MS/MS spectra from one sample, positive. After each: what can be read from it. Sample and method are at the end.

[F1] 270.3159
85.1024[1] 102.1270[4][C6H16N+ (C12H24 lost)] 184.2063[2][C12H26N+ (C6H14 lost)] 186.2214[29][C12H28N+ (C6H12 lost)] 187.2252[4] 270.3159[100][C18H40N+ (precursor)]
-> Composition C18H40N+; not identified further. Class: Organonitrogen compounds. Estimated probability 1.00. Retention 5.4 min.

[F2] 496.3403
86.0970[8][C5H12N+] 104.1062[30][C5H14NO+] 124.9996[26][C2H6O4P+] 184.0734[100][C5H15NO4P+] 211.9030[4] 247.0688[3] 258.1109[4] 268.9632[4] 314.2997[4] 357.0643[3]
389.2434[6] 478.3310[4]
-> Lipid: LPC 16:0 (C24H50NO7P, [M+H]+). Retention 6.2 min.

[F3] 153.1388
80.0673[1] 93.0399[1] 94.8999[1] 95.0844[1] 96.0809[11][C6H10N+ (C3H7N lost)] 97.0748[1] 98.0834[4] 99.0771[1] 110.0374[1] 111.0920[5][C6H11N2+ (C3H6 lost)]
112.0944[2] 113.1077[1][C6H13N2+ (C3H4 lost)] 120.0416[1] 125.1066[14][C7H13N2+ (C2H4 lost)] 137.0927[1] 153.1384[100][C9H17N2+ (precursor)]
-> Composition C9H17N2+; not identified further. Class: Azepanes. Estimated probability 1.00. Retention 7.0 min.

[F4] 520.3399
86.0950[10] 104.1076[19][C5H14NO+] 124.9956[22] 163.0176[10] 184.0737[100][C5H15NO4P+] 185.0766[11] 210.8881[9] 244.9887[9] 249.8463[10] 262.9242[10]
274.9938[11] 338.2767[11] 353.1711[10][C15H30O7P+ (C11H21N lost)] 357.2297[10] 401.0186[9] 418.3020[9] 473.0785[10] 479.0464[11]
-> lysophosphatidylcholine; LPC 18:2; C26H50NO7P; [M+H]+. Retention 6.0 min.

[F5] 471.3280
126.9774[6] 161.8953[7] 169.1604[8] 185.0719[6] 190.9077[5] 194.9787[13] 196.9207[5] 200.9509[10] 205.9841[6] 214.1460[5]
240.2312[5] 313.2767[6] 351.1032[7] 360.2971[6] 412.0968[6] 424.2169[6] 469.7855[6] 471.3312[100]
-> Unassigned. Retention 6.9 min.

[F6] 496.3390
86.0970[7][C5H12N+] 104.1063[53][C5H14NO+] 105.1123[7] 124.9988[10][C2H6O4P+] 141.0292[6] 163.0202[5] 169.0476[5] 184.0731[100][C5H15NO4P+] 185.0801[9][C9H13O4+] 198.9213[6]
200.0045[5] 223.0703[5] 297.0953[7] 313.2821[5] 399.1468[5] 428.0108[9] 454.0252[6] 496.3431[15][C24H51NO7P+ (precursor)]
-> LPC 16:0, C24H50NO7P, [M+H]+; lysophosphatidylcholine by its class-specific fragments. Retention 6.2 min.

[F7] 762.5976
91.9793[8] 119.9561[8] 158.9654[6] 184.0734[100][C5H15NO4P+] 185.0774[10] 206.1017[8][C8H16NO5+] 264.2677[6][C18H34N+] 317.2199[10] 325.1587[8] 420.9121[7]
421.1297[8] 447.7585[6] 477.1698[12] 492.1046[8] 523.0139[7] 568.6691[9] 725.0577[8] 729.4187[6]
-> [M+H]+ of PC 34:0, C42H84NO8P (rule-based lipid annotation). Retention 6.8 min.

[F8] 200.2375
85.1021[3][C6H13+ (C7H17N lost)] 91.0519[4] 114.1259[6] 114.9466[3] 115.1320[3] 115.9364[3] 116.1428[43][C7H18N+ (C6H12 lost)] 117.1468[7] 122.9457[3] 132.9666[3]
140.9946[2] 153.1255[3] 168.9260[2] 169.9409[3] 176.0079[3] 181.0478[2] 181.1171[2] 200.2368[100][C13H30N+ (precursor)]
-> Composition C13H30N+; not identified further. Estimated probability 0.91. Retention 3.8 min.

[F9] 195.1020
77.0366[21] 82.9359[5] 84.9594[5] 89.9401[5] 91.0545[5][C7H7+ (C4H8O3 lost)] 95.0483[100][C6H7O+ (C5H8O2 lost)] 107.0493[46][C7H7O+ (C4H8O2 lost)] 108.0542[9] 114.9519[5] 118.9473[6]
121.0282[83][C7H5O2+ (C4H10O lost)] 121.0811[4] 135.0442[76][C8H7O2+ (C3H8O lost)] 136.0506[14] 146.1050[4] 149.0622[17] 150.0625[5] 167.0694[11][C9H11O3+ (C2H4 lost)]
-> Ion C11H15O3+, likely [M+H]+ of C11H14O3; structure open. Estimated probability 0.97. Retention 5.5 min.
Structure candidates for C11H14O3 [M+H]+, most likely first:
- Ethyl 4-ethoxybenzoate, CCOC(=O)c1ccc(OCC)cc1 0.17
- 1-(4-ethoxyphenyl)-2-methoxyethanone, CCOc1ccc(C(=O)COC)cc1 0.03
- other 0.80

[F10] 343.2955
83.0506[8] 84.9579[7] 141.9542[7] 157.9002[6] 183.1759[17] 188.9729[6] 201.0096[7] 201.9615[9] 228.0236[9] 240.2336[100][C15H30NO+ (C4H9NO2 lost)]
241.2314[19] 241.8436[7] 255.0592[9] 255.8472[8] 291.0506[7] 295.0828[8] 302.9513[6] 325.7728[6]
-> Composition C19H39N2O3+; not identified further. Class: Carboxylic acids and derivatives. Estimated probability 0.94. Retention 4.6 min.

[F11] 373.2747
83.0846[16][C6H11+] 107.0832[14] 133.1019[40][C10H13+] 145.1003[18][C11H13+] 159.1178[33][C12H15+] 172.1227[18] 173.1341[20] 199.1481[40][C15H19+ (C9H18O3 lost)] 201.1619[17] 213.1682[16]
225.1562[15] 227.1835[19] 239.1730[15] 254.2029[46][C19H26+•] 261.1839[15][C17H25O2+ (C7H12O lost)] 273.1794[15] 319.2393[15] 355.2624[100][C24H35O2+ (H2O lost)]
-> Composition C24H37O3+; not identified further. Estimated probability 0.99. Retention 4.9 min.

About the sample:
MS platform: maXis
Sample: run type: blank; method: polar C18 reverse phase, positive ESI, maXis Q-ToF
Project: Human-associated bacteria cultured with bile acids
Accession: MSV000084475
